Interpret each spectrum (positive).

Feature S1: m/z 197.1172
197.1170/77 precursor
179.1065/100 C11H15O2+ (H2O lost)
161.0961/33 C11H13O+ (2 H2O lost)
151.1117/49 C10H15O+ (CH2O2 lost)
151.0753/26 C9H11O2+ (C2H6O lost)
141.0909/12 C8H13O2+ (C3H4O lost)
137.0960/79 C9H13O+ (C2H4O2 lost)
133.1013/70 C10H13+ (CH2O2 + H2O lost)
123.0804/28 C8H11O+ (C3H6O2 lost)
119.0856/21 C9H11+ (C2H6O3 lost)
113.0600/29 C6H9O2+ (C5H8O lost)
109.1014/29 C8H13+ (C3H4O3 lost)
109.0650/19 C7H9O+ (C4H8O2 lost)
95.0859/29 C7H11+
93.0703/20 C7H9+
91.0545/21 C7H7+
81.0704/18 C6H9+
80.9483/33
Ion formula C11H17O3+; adduct and structure open. Eluted at 6.1 min.
Possible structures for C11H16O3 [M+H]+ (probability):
Loliolide, CC1(C)CC(O)CC2(C)OC(=O)C=C12: 18%
something else: 82%

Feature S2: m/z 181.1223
181.1221/98 precursor
163.1117/69 C11H15O+ (H2O lost)
163.0752/15
163.0324/89
153.0908/16 C9H13O2+ (C2H4 lost)
145.1010/28 C11H13+ (2 H2O lost)
139.0753/15 C8H11O2+ (C3H6 lost)
135.1168/34 C10H15+ (CH2O2 lost)
135.0805/30 C9H11O+ (C2H6O lost)
123.0806/69 C8H11O+ (C3H6O lost)
121.1013/100
121.0650/15 C8H9O+ (C3H8O lost)
119.0858/18 C9H11+ (C2H6O2 lost)
109.0650/31 C7H9O+ (C4H8O lost)
107.0858/27 C8H11+ (C3H6O2 lost)
97.0651/14 C6H9O+ (C5H8O lost)
93.0704/26 C7H9+ (C4H8O2 lost)
57.0343/21 C3H5O+
Ion formula C11H17O2+; adduct and structure open. Eluted at 6.2 min.

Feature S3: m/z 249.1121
249.1121/47 precursor
231.1018/35 C14H15O3+ (H2O lost)
213.0910/25 C14H13O2+ (2 H2O lost)
203.1067/55 C13H15O2+ (CH2O2 lost)
189.0910/45 C12H13O2+ (C2H4O2 lost)
185.0961/47 C13H13O+ (CH2O2 + H2O lost)
161.0961/92 C11H13O+ (C3H4O3 lost)
150.0676/26 C9H10O2+•
143.0858/21 C11H11+
137.0596/34 C8H9O2+
137.0457/22
115.0757/81 C6H11O2+
109.0652/15 C7H9O+
107.0494/46 C7H7O+
97.0652/43 C6H9O+
81.0704/34 C6H9+
67.0549/24 C5H7+
59.0499/100 C3H7O+
Ion formula C14H17O4+; adduct and structure open. Eluted at 6.2 min.

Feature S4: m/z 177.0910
177.0909/39 precursor
162.1037/5
159.1167/65
159.0803/7 C11H11O+ (H2O lost)
149.0960/29 C10H13O+ (CO lost)
149.0232/18
135.0803/6 C9H11O+ (C2H2O lost)
131.0855/26 C10H11+ (CH2O2 lost)
121.1012/5
119.0857/20 C9H11+ (C2H2O2 lost)
117.0700/14 C9H9+ (C2H4O2 lost)
107.0858/4
98.9845/77
91.0546/8 C7H7+ (C4H6O2 lost)
59.0499/100 C3H7O+
Ion formula C11H13O2+; adduct and structure open. Eluted at 6.3 min.
Possible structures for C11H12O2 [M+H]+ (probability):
Cinnamyl acetate, CC(=O)OCC=Cc1ccccc1: 19%
something else: 81%

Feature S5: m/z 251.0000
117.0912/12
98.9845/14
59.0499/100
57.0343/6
Not annotated. Eluted at 6.5 min.

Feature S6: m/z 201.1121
201.1121/73 precursor
183.1017/21 C10H15O3+ (H2O lost)
173.0962/25
165.0909/31 C10H13O2+ (2 H2O lost)
164.0403/17
159.9691/19
147.0804/18 C10H11O+ (3 H2O lost)
141.0910/28 C8H13O2+ (C2H4O2 lost)
137.0961/100 C9H13O+ (CH2O2 + H2O lost)
123.0805/25 C8H11O+ (C2H6O3 lost)
119.0857/72 C9H11+ (CH6O4 lost)
116.9663/29
114.0552/43
113.0964/26 C7H13O+ (C3H4O3 lost)
95.0859/36 C7H11+
93.0703/20 C7H9+
81.0705/22 C6H9+
57.0706/27 C4H9+
Ion formula C10H17O4+; adduct and structure open. Eluted at 6.5 min.

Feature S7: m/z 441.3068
349.3119/2
341.9315/2
229.1544/24 C11H21N2O3+
213.1595/100 C11H21N2O2+
202.1078/2
190.2020/2
185.1647/64 C10H21N2O+
116.0708/40 C5H10NO2+
96.8899/2
86.0969/48 C5H12N+
72.0814/9 C4H10N+
70.0657/3
69.9735/2
64.9410/3
Ion C22H41N4O5+, likely [M+H]+ of C22H40N4O5; structure open. Eluted at 6.5 min.

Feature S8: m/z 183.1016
183.1016/65 precursor
177.9564/17
165.0910/56 C10H13O2+ (H2O lost)
155.9746/20
155.1065/19 C9H15O2+ (CO lost)
147.0806/17 C10H11O+ (2 H2O lost)
141.0910/20 C8H13O2+ (C2H2O lost)
137.0961/92 C9H13O+ (CH2O2 lost)
123.0807/45 C8H11O+ (C2H4O2 lost)
119.0858/100 C9H11+ (CH2O2 + H2O lost)
113.9640/16
109.1015/39 C8H13+ (C2H2O3 lost)
105.0340/14 C7H5O+ (C3H10O2 lost)
99.0445/17 C5H7O2+ (C5H8O lost)
95.0860/65 C7H11+ (C3H4O3 lost)
93.0704/29 C7H9+ (C3H6O3 lost)
91.0547/24 C7H7+ (C3H8O3 lost)
81.0704/16 C6H9+
Ion formula C10H15O3+; adduct and structure open. Co-elutes with S6, which gives this ion as a fragment: possibly formed in the source. Eluted at 6.6 min.

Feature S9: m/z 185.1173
185.1171/32 precursor
167.1066/100 C10H15O2+ (H2O lost)
149.0960/42 C10H13O+ (2 H2O lost)
139.1117/58 C9H15O+ (CH2O2 lost)
125.0961/19 C8H13O+ (C2H4O2 lost)
125.0597/12 C7H9O2+ (C3H8O lost)
121.1014/70
111.0808/49 C7H11O+ (C3H6O2 lost)
111.0444/23 C6H7O2+ (C4H10O lost)
107.0859/40 C8H11+ (C2H6O3 lost)
97.0653/23 C6H9O+ (C4H8O2 lost)
95.0858/14 C7H11+ (C3H6O3 lost)
93.0703/16 C7H9+ (C3H8O3 lost)
81.0705/23 C6H9+
79.0548/20 C6H7+
71.0498/53 C4H7O+
69.0705/19 C5H9+
57.0343/28 C3H5O+
Ion C10H17O3+, likely [M+H]+ of C10H16O3; structure open. Eluted at 6.6 min.

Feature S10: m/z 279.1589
223.0751/9
195.0804/5 C14H11O+ (C2H12O3 lost)
149.0233/100 C8H5O3+
101.0600/22 C5H9O2+
87.0446/16 C4H7O2+
59.0500/9 C3H7O+
57.0707/10 C4H9+
Ion C16H23O4+, likely [M+H]+ of C16H22O4; structure open. Eluted at 6.6 min.

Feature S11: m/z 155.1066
155.1065/21 precursor
137.0961/14 C9H13O+ (H2O lost)
137.0596/5
127.1119/3
127.0754/4 C7H11O2+ (C2H4 lost)
113.0964/4 C7H13O+ (C2H2O lost)
111.0443/3
109.1015/100 C8H13+ (CH2O2 lost)
109.0651/8 C7H9O+ (C2H6O lost)
99.0445/3
97.0652/3
95.0860/14 C7H11+ (C2H4O2 lost)
95.0496/5 C6H7O+ (C3H8O lost)
93.0702/3
85.0653/4 C5H9O+ (C4H6O lost)
81.0704/9 C6H9+ (C3H6O2 lost)
71.0497/4
67.0549/22 C5H7+ (C4H8O2 lost)
Ion C9H15O2+, likely [M+H]+ of C9H14O2; structure open. Eluted at 6.7 min.
Possible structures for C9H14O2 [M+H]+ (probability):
5-pent-1-enyloxolan-2-one, CCCC=CC1CCC(=O)O1: 11%
something else: 89%

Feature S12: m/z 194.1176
194.1175/100 precursor
176.1436/1
176.1154/1
176.0786/1
166.0948/1
152.0784/1
149.0597/2 C9H9O2+ (C2H7N lost)
148.0838/2
135.0441/19 C8H7O2+ (C3H9N lost)
124.0835/1
123.0806/1
60.0532/1
59.0499/3 C3H7O+
58.0659/10 C3H8N+
Ion C11H16NO2+, likely [M+H]+ of C11H15NO2; structure open. Eluted at 6.7 min.
Possible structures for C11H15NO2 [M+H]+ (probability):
1,3-Benzodioxolylbutanamine, CCC(N)Cc1ccc2c(c1)OCO2: 13%
something else: 87%

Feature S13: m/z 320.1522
320.1523/4 precursor
284.1316/3
274.1470/7 C13H24NO3S+ (CH2O2 lost)
231.1048/75 C11H19O3S+ (C3H7NO2 lost)
213.0941/34 C11H17O2S+
199.1330/9 C11H19O3+
187.1214/2
181.1222/64 C11H17O2+
163.1118/10 C11H15O+
153.1274/24 C10H17O+
145.1012/2
135.1168/25 C10H15+
122.0272/100 C3H8NO2S+
107.0859/8 C8H11+
97.0655/2
93.0704/4
76.0222/10 C2H6NS+
67.0550/2
Ion C14H26NO5S+, likely [M+H]+ of C14H25NO5S; structure open. Class: Carboxylic acids and derivatives. Eluted at 6.7 min.
Possible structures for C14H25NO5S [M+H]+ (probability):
NC(CSC(CC=O)CCCCCCCC(=O)O)C(=O)O (in silico): 8%
NC(CSCCC(=O)CCCCCCCC(=O)O)C(=O)O (in silico): 5%
something else: 87%

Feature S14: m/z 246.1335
211.0964/26 C11H15O4+ (H2O + NH3 lost)
200.1644/30
193.0859/49 C11H13O3+ (2 H2O + NH3 lost)
182.1540/30
175.0752/30 C11H11O2+ (H9NO3 lost)
165.0911/100 C10H13O2+ (CH7NO3 lost)
156.1385/23 C9H18NO+ (C2H2O4 lost)
151.0752/41 C9H11O2+ (C2H9NO3 lost)
147.0805/32 C10H11O+ (CH9NO4 lost)
133.0649/8 C9H9O+
127.0391/37 C6H7O3+
123.0806/10 C8H11O+
107.0859/7 C8H11+
105.0702/8 C8H9+
100.0760/11
99.0445/8 C5H7O2+
81.0340/12 C5H5O+
71.0498/14 C4H7O+
Ion formula C11H20NO5+; adduct and structure open. Eluted at 6.7 min.

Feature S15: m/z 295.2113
259.1422/9
258.0286/2
208.7894/2
172.1553/2
161.1168/2
148.9503/2
133.0649/3
117.0912/5 C6H13O2+
103.0758/29 C5H11O2+
101.0598/2
68.0099/12
59.0499/100 C3H7O+
57.0342/4
Ion C14H31O6+, likely [M+H]+ of C14H30O6; structure open. Class: Organooxygen compounds. Eluted at 6.7 min.
Possible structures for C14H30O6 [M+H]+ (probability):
COCCOCCCOCCCOCCOCCOC (in silico): 8%
CC(O)COCC(C)OCCOC(C)COCC(C)O: 6%
CC(O)COC(C)COCCOCC(C)OCC(C)O: 5%
OCCCOCCCOCCCOCCOCCCO (in silico): 3%
something else: 78%

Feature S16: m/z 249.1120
249.1115/22 precursor
231.1015/39 C14H15O3+ (H2O lost)
213.0909/23 C14H13O2+ (2 H2O lost)
203.1066/36 C13H15O2+ (CH2O2 lost)
189.0907/38 C12H13O2+ (C2H4O2 lost)
185.0963/39 C13H13O+ (CH2O2 + H2O lost)
161.0959/100 C11H13O+ (C3H4O3 lost)
157.1012/13 C12H13+ (C2H4O4 lost)
150.0676/12 C9H10O2+•
143.0857/11 C11H11+
137.0597/20 C8H9O2+
115.0755/32 C6H11O2+
107.0494/64 C7H7O+
97.0653/9 C6H9O+
87.0445/12 C4H7O2+
81.0704/32 C6H9+
80.9483/10
59.0499/53 C3H7O+
Ion formula C14H17O4+; adduct and structure open. Eluted at 6.8 min.

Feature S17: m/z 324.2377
298.0102/3
232.9581/3
177.1274/3
175.1332/3
162.0760/22 C6H12NO4+
144.0654/11
117.0913/26 C6H13O2+
115.0757/81 C6H11O2+
102.0917/3
99.0809/4
97.0652/20 C6H9O+
97.0288/4 C5H5O2+
96.0447/4
82.9453/3
80.9484/25
71.0497/3
59.0499/100 C3H7O+
57.0342/11 C3H5O+
Ion formula C15H34NO6+; adduct and structure open. Eluted at 6.8 min.

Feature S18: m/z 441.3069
415.1880/3
346.9565/4
229.1544/23 C11H21N2O3+
213.1596/100 C11H21N2O2+
196.9078/4
185.1647/69 C10H21N2O+
183.0905/4
116.0708/36 C5H10NO2+
86.0969/64 C5H12N+
75.9054/3
75.0526/3
72.0814/4 C4H10N+
70.0875/3
70.0658/4
Ion C22H41N4O5+, likely [M+H]+ of C22H40N4O5; structure open. Eluted at 7.0 min.

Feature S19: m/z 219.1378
219.1377/63 precursor
191.1065/8 C12H15O2+ (C2H4 lost)
177.0909/100 C11H13O2+ (C3H6 lost)
173.0962/2
164.0831/22 C10H12O2+•
163.0752/17 C10H11O2+ (C4H8 lost)
149.0960/2
Ion formula C14H19O2+; adduct and structure open. Eluted at 7.0 min.
Possible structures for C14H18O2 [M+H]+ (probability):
2,2,7,7-tetramethyl-3,6-dihydrofuro[3,2-g][1]benzofuran, CC1(C)Cc2ccc3c(c2O1)OC(C)(C)C3: 12%
3,8-dimethyl-2,3,4,7,8,9-hexahydropyrano[2,3-g]chromene, CC1COc2cc3c(cc2C1)OCC(C)C3: 5%
2,2-dimethyl-7-(2-methylprop-2-enoxy)-3H-1-benzofuran, C=C(C)COc1cccc2c1OC(C)(C)C2: 4%
something else: 79%

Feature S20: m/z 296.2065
252.1258/7
204.1020/21
157.0974/5
117.0914/27 C6H13O2+
101.0602/13 C5H9O2+
96.8937/12
87.0445/64 C4H7O2+
80.9483/7
73.9025/5
59.0498/100 C3H7O+
57.0342/5 C3H5O+
Ion C13H30NO6+, likely [M+NH4]+ of C13H26O6; structure open. Eluted at 7.0 min.
Possible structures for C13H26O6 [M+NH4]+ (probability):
CC(O)COC(C)COC(C)COC(C)COC=O (in silico): 9%
O=COCCCOCCCOCCCOCCCO (in silico): 3%
CC(COC(C)COC(C)COC(C)CO)OC=O (in silico): 3%
something else: 85%

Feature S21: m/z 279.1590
223.0756/7
195.0801/2
149.0234/57 C8H5O3+
117.0913/8 C6H13O2+
101.0600/5 C5H9O2+
87.0446/100 C4H7O2+
59.0499/88 C3H7O+
57.0708/4 C4H9+
57.0343/4 C3H5O+
Ion C16H23O4+, likely [M+H]+ of C16H22O4; structure open. Eluted at 7.1 min.

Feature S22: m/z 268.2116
251.1853/12 C12H27O5+ (NH3 lost)
195.1229/12 C8H19O5+ (*OCCOCCOCCOCCO)
177.1119/6
151.0964/3
145.1222/16 C8H17O2+ (*CCOCCOCCCC)
136.0618/3
133.0860/21 C6H13O3+ (*CCOCCOCCO)
107.0705/7 C4H11O3+ (*OCCOCCO)
101.0965/16 C6H13O+ (*CCOCCCC)
89.0602/100 C4H9O2+ (*CCOCCO)
80.9484/6
57.0706/7 C4H9+ (*CCCC)
[M+NH4]+ of C12H26O5: Tetraethyleneglycol monobutyl ether, CCCCOCCOCCOCCOCCO. Eluted at 7.2 min.
Possible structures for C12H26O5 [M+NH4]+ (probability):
Tetraethyleneglycol monobutyl ether, CCCCOCCOCCOCCOCCO: 90%
something else: 10%

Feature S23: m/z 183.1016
183.1014/100 precursor
177.9563/24
165.0909/68 C10H13O2+ (H2O lost)
155.9746/28
147.0802/16 C10H11O+ (2 H2O lost)
137.0960/61 C9H13O+ (CH2O2 lost)
123.0806/63 C8H11O+ (C2H4O2 lost)
121.0649/14 C8H9O+ (C2H6O2 lost)
119.0857/54 C9H11+ (CH2O2 + H2O lost)
113.9639/22
109.1014/26 C8H13+ (C2H2O3 lost)
105.0703/18 C8H9+ (C2H6O3 lost)
105.0339/23 C7H5O+ (C3H10O2 lost)
99.0444/18 C5H7O2+ (C5H8O lost)
95.0860/50 C7H11+ (C3H4O3 lost)
93.0703/14 C7H9+ (C3H6O3 lost)
81.0704/17 C6H9+
81.0340/15 C5H5O+
Ion C10H15O3+, likely [M+H]+ of C10H14O3; structure open. Eluted at 7.2 min.

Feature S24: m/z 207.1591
166.0360/7
151.0964/6 C6H15O4+ (*OCCOCCOCCO)
133.0860/9 C6H13O3+ (*CCOCCOCCO)
107.0706/4
101.0965/18 C6H13O+ (*CCOCCCC)
89.0602/100 C4H9O2+ (*CCOCCO)
83.0861/6 C6H11+
80.9484/3
73.0654/2
57.0707/20 C4H9+ (*CCCC)
55.0550/11 C4H7+
[M+H]+ of C10H22O4: Triethylene glycol monobutyl ether, CCCCOCCOCCOCCO. Eluted at 7.3 min.
Possible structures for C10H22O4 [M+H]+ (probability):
Triethylene glycol monobutyl ether, CCCCOCCOCCOCCO: 95%
something else: 5%

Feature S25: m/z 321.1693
321.1688/46 precursor
303.1591/31 C18H23O4+ (H2O lost)
285.1483/38 C18H21O3+ (2 H2O lost)
215.1063/24 C14H15O2+
193.1222/29 C12H17O2+
177.0911/100 C11H13O2+
173.0964/50 C12H13O+
149.0961/79 C10H13O+
147.0804/22 C10H11O+
135.0806/32 C9H11O+
125.0597/22 C7H9O2+
123.0806/36 C8H11O+
121.0649/32 C8H9O+
111.0443/27 C6H7O2+
107.0494/32 C7H7O+
101.0600/32 C5H9O2+
98.9845/45
71.0498/92 C4H7O+
Ion formula C18H25O5+; adduct and structure open. Eluted at 7.3 min.

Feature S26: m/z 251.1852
195.1227/3 C8H19O5+ (*OCCOCCOCCOCCO)
177.1120/2 C8H17O4+ (*CCOCCOCCOCCO)
145.1222/6 C8H17O2+ (*CCOCCOCCCC)
133.0860/19 C6H13O3+ (*CCOCCOCCO)
117.0913/3 C6H13O2+ (*OCCOCCCC)
107.0706/5 C4H11O3+ (*OCCOCCO)
101.0965/20 C6H13O+ (*CCOCCCC)
98.9846/23
89.0602/100 C4H9O2+ (*CCOCCO)
83.0861/4 C6H11+
73.0654/3 C4H9O+ (*OCCCC)
59.0499/17 C3H7O+
57.0707/11 C4H9+ (*CCCC)
55.0551/5 C4H7+
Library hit: Tetraethyleneglycol monobutyl ether; C12H26O5; [M+H]+; CCCCOCCOCCOCCOCCO. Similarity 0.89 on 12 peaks. Eluted at 7.3 min.

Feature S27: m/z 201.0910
201.0909/100 precursor
183.1013/6
183.0805/11 C13H11O+ (H2O lost)
173.0961/36 C12H13O+ (CO lost)
165.0909/4
159.0804/9 C11H11O+ (C2H2O lost)
157.0647/8 C11H9O+ (C2H4O lost)
155.0855/13 C12H11+ (CH2O2 lost)
145.0648/15 C10H9O+ (C3H4O lost)
137.0961/11
129.0546/6
119.0857/6 C9H11+ (C4H2O2 lost)
114.0553/6
111.0444/6 C6H7O2+ (C7H6 lost)
99.0444/5 C5H7O2+
95.0859/8
57.0707/6
55.0187/5 C3H3O+
Ion formula C13H13O2+; adduct and structure open. Eluted at 7.4 min.

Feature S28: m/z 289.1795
289.1794/100 precursor
271.1690/95 C18H23O2+ (H2O lost)
253.1583/23
225.1636/23 C17H21+ (CH2O2 + H2O lost)
211.1478/24 C16H19+ (C2H6O3 lost)
203.1067/45 C13H15O2+ (C5H10O lost)
201.1272/26 C14H17O+ (C4H8O2 lost)
185.0959/22 C13H13O+
161.0959/53 C11H13O+
159.1168/29 C12H15+
123.0806/27 C8H11O+
107.0858/19 C8H11+
107.0493/13 C7H7O+
101.0600/25 C5H9O2+
97.0651/23 C6H9O+
95.0858/24 C7H11+
81.0704/34 C6H9+
71.0498/55 C4H7O+
Ion formula C18H25O3+; adduct and structure open. Eluted at 7.4 min.

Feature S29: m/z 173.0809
173.0798/100 precursor
155.0702/40 C8H11O3+ (H2O lost)
149.9402/21
145.1012/6
131.9298/8
131.0856/9
129.0547/12 C6H9O3+ (C2H4O lost)
127.0756/11 C7H11O2+ (CH2O2 lost)
117.0702/5
113.0601/6 C6H9O2+ (C2H4O2 lost)
111.0443/48 C6H7O2+ (C2H6O2 lost)
109.1015/25
101.0601/16 C5H9O2+ (C3H4O2 lost)
95.0860/5 C7H11+ (CH2O4 lost)
83.0496/6 C5H7O+ (C3H6O3 lost)
67.0549/8 C5H7+
67.0432/11
55.0549/6 C4H7+
Ion formula C8H13O4+; adduct and structure open. Eluted at 7.4 min.

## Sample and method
Organism listed for the study: Bathymodiolus antarcticus|1684310
Instrument: Q Exactive
Study design: Spatial metabolomics of deep-sea mussel gill tissue hosting intracellular symbiotic bacteria. The UPLC-MS/MS assay profiles gill filament extracts from several Bathymodiolus and related mussel species, alongside blanks.
Preparation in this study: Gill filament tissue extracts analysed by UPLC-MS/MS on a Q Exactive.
Material: gill filament
Dataset: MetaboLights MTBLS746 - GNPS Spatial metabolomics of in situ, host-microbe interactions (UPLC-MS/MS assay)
Keywords: GNPS Metabolomics MetaboLights
